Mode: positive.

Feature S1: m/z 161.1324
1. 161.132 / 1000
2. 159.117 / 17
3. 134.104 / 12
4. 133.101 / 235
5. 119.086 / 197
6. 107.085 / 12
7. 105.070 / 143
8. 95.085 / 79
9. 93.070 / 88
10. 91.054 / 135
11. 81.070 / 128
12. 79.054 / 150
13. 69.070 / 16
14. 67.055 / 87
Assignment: Composition C12H17+; not identified further. Observed at 200 s.
Fragment ions: 67.055: C5H7+ (loss of C7H10); 69.070: C5H9+ (loss of C7H8); 79.054: C6H7+ (loss of C6H10); 81.070: C6H9+ (loss of C6H8); 91.054: C7H7+ (loss of C5H10); 93.070: C7H9+ (loss of C5H8); 95.085: C7H11+ (loss of C5H6); 105.070: C8H9+ (loss of C4H8); 107.085: C8H11+ (loss of C4H6); 119.086: C9H11+ (loss of C3H6); 133.101: C10H13+ (loss of C2H4); 161.132: C12H17+ precursor

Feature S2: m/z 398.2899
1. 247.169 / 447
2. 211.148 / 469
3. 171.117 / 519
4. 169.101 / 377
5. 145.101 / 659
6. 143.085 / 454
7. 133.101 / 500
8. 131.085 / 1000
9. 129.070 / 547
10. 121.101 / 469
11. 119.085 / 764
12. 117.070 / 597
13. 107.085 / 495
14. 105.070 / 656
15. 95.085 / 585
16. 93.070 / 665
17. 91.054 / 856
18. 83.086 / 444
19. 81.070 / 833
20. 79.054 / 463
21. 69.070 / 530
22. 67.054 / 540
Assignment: Likely formula C22H36O5 ([M+NH4]+, ion C22H40NO5+). Observed at 207 s.
Fragment ions: 67.054: C5H7+; 69.070: C5H9+; 79.054: C6H7+; 81.070: C6H9+; 83.086: C6H11+; 91.054: C7H7+; 93.070: C7H9+; 95.085: C7H11+; 105.070: C8H9+; 107.085: C8H11+; 117.070: C9H9+; 119.085: C9H11+; 121.101: C9H13+; 129.070: C10H9+; 131.085: C10H11+; 133.101: C10H13+; 143.085: C11H11+; 145.101: C11H13+; 169.101: C13H13+; 171.117: C13H15+; 211.148: C16H19+

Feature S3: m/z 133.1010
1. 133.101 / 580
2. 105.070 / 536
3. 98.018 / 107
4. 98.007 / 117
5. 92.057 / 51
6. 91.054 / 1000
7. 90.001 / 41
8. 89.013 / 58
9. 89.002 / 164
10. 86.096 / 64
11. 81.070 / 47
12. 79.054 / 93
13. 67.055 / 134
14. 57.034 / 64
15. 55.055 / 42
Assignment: Composition C10H13+; not identified further. Observed at 203 s.
Fragment ions: 55.055: C4H7+ (loss of C6H6); 67.055: C5H7+ (loss of C5H6); 79.054: C6H7+ (loss of C4H6); 81.070: C6H9+ (loss of C4H4); 91.054: C7H7+ (loss of C3H6); 105.070: C8H9+ (loss of C2H4); 133.101: C10H13+ precursor

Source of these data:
Source given for the study: environmental samples
Instrument: Q Exactive
Study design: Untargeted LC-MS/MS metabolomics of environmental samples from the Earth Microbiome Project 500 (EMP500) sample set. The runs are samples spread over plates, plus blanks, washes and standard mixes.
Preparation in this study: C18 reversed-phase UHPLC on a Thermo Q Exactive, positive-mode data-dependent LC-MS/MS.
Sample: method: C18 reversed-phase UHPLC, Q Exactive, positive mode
Data set: EMP 500 Metabolomics
